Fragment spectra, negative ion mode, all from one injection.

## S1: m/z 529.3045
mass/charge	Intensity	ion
59.0138	1.00	C2H3O2-
529.3074	0.34	precursor
469.2805	0.29	C25H41O8- loss of C2H4O2
101.0245	0.09	C4H5O3-
71.0139	0.08	C3H3O2-
113.0245	0.05	C5H5O3-
73.0294	0.03
85.0294	0.02
80.9167	0.02
89.0243	0.02
371.2097	0.02
269.1396	0.01
270.7940	0.01
388.8731	0.01
Composition C27H45O10-; not identified further. Collision energy 27.5.

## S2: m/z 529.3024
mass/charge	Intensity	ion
293.2126	1.00	C18H29O3-
275.2021	0.74	C18H27O2-
235.1705	0.54	C15H23O2-
253.0927	0.35	C9H17O8-
59.0138	0.11	C2H3O2-
101.0243	0.08	C4H5O3-
89.0243	0.08	C3H5O3-
171.1026	0.07	C9H15O3-
71.0137	0.05	C3H3O2-
113.0244	0.04	C5H5O3-
161.0460	0.04	C6H9O5-
231.2118	0.04
121.1020	0.02
529.3050	0.02	precursor
Composition C27H45O10-; not identified further. Class: Fatty Acyls. Collision energy 27.5.

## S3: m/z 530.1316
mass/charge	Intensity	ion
324.0883	1.00	C18H14NO5-
308.0568	0.25	C17H10NO5-
530.1297	0.21	precursor
368.0782	0.17	C19H14NO7- loss of C6H10O5
309.0647	0.14	C17H11NO5-•
294.0420	0.09
280.0617	0.06	C16H10NO4-
196.0616	0.04
335.1260	0.03
164.0359	0.03
266.0458	0.02
289.1194	0.02
113.0244	0.01
160.0406	0.01
C25H24NO12-; most likely C25H25NO12 as [M-H]-. No structure assigned. Collision energy 27.5.

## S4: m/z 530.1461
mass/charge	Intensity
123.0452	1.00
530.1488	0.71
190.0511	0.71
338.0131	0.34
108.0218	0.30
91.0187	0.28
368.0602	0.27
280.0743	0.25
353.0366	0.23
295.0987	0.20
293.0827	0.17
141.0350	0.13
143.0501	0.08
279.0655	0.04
Not annotated. Collision energy 27.5.

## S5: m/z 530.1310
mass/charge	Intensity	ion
324.0881	1.00	C18H14NO5-
308.0570	0.26	C17H10NO5-
530.1307	0.22	precursor
368.0778	0.17	C19H14NO7- loss of C6H10O5
309.0649	0.16	C17H11NO5-•
294.0417	0.10
280.0618	0.05	C16H10NO4-
266.0455	0.03
486.1402	0.02
160.0403	0.02
C25H24NO12-; most likely C25H25NO12 as [M-H]-. No structure assigned. Collision energy 27.5.

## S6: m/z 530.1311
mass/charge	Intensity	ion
324.0880	1.00	C18H14NO5-
308.0570	0.30	C17H10NO5-
530.1307	0.22	precursor
368.0775	0.17	C19H14NO7- loss of C6H10O5
309.0644	0.14	C17H11NO5-•
294.0409	0.11
280.0613	0.05	C16H10NO4-
72.9930	0.02
160.0409	0.02
59.0137	0.01
292.0627	0.01
135.0455	0.01
125.1243	0.01
148.0266	0.01
C25H24NO12-; most likely C25H25NO12 as [M-H]-. No structure assigned. Collision energy 27.5.

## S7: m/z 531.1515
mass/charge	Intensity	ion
173.0455	1.00	C7H9O5-
133.0296	0.25	C8H5O2-
93.0344	0.23	C6H5O-
531.1535	0.20	precursor
191.0563	0.16	C7H11O6-
351.0722	0.14	C16H15O9- loss of C10H12O3
177.0190	0.09	C9H5O4-
137.0244	0.06	C7H5O3-
111.0452	0.06	C6H7O2-
357.0988	0.05	C19H17O7- loss of C7H10O5
135.0455	0.04	C8H7O2-
179.0350	0.04	C9H7O4-
178.0275	0.04
155.0349	0.04
C26H27O12-; most likely C26H28O12 as [M-H]-. No structure assigned. Collision energy 27.5.

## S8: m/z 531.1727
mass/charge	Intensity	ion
197.0457	1.00	C9H9O5-
182.0222	0.83	C8H6O5-•
433.1358	0.78	C18H25O12- loss of C5H6O2
138.0323	0.19	C7H6O3-•
153.0557	0.17	C8H9O3-
166.9987	0.07
123.0088	0.04
531.1718	0.03	precursor
59.0136	0.03
115.0399	0.02
71.0136	0.01
C23H31O14-; most likely C23H32O14 as [M-H]-. No structure assigned. Class: Tannins. Collision energy 27.5.

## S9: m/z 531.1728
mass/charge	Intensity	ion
197.0457	1.00	C9H9O5-
433.1355	0.77	C18H25O12- loss of C5H6O2
182.0221	0.76	C8H6O5-•
325.0916	0.20
138.0322	0.17	C7H6O3-•
153.0556	0.15	C8H9O3-
324.0884	0.06
166.9986	0.05
309.0612	0.05	C14H13O8-
59.0137	0.05	C2H3O2-
123.0089	0.04
310.0672	0.03
368.0750	0.01
308.0565	0.01
C23H31O14-; most likely C23H32O14 as [M-H]-. No structure assigned. Class: Tannins. Collision energy 27.5.

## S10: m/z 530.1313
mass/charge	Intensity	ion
324.0880	1.00	C18H14NO5-
308.0569	0.28	C17H10NO5-
530.1312	0.22	precursor
368.0781	0.20	C19H14NO7- loss of C6H10O5
309.0650	0.15	C17H11NO5-•
294.0415	0.09
280.0625	0.05	C16H10NO4-
486.1411	0.02
250.0506	0.02
160.0398	0.02
308.0211	0.01
C25H24NO12-; most likely C25H25NO12 as [M-H]-. No structure assigned. Collision energy 27.5.

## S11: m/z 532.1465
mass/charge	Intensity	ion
326.1037	1.00	C18H16NO5-
296.0569	0.23	C16H10NO5-
532.1474	0.20	precursor
310.0724	0.16	C17H12NO5-
370.0936	0.15	C19H16NO7- loss of C6H10O5
311.0799	0.12	C17H13NO5-•
162.0559	0.11	C9H8NO2-
280.0622	0.10	C16H10NO4-
160.0400	0.06	C9H6NO2-
144.0455	0.04	C9H6NO-
268.0620	0.03
324.1109	0.02
295.0489	0.01
352.0812	0.01
C25H26NO12-; most likely C25H27NO12 as [M-H]-. No structure assigned. Collision energy 27.5.

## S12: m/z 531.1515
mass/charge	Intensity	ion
163.0401	1.00	C9H7O3-
119.0502	0.90	C8H7O-
531.1518	0.62	precursor
205.0506	0.44	C11H9O4-
190.0273	0.34	C10H6O4-•
367.1036	0.24	C17H19O9- loss of C9H8O3
164.0483	0.05
223.0618	0.05	C11H11O5-
191.0353	0.05	C10H7O4-
353.0883	0.04
177.0559	0.04
175.0038	0.03
71.0137	0.01
149.0244	0.01
Composition C26H27O12-; not identified further. Collision energy 27.5.

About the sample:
Source given for the study: Coptis chinensis
MS platform: Q Exactive
Project: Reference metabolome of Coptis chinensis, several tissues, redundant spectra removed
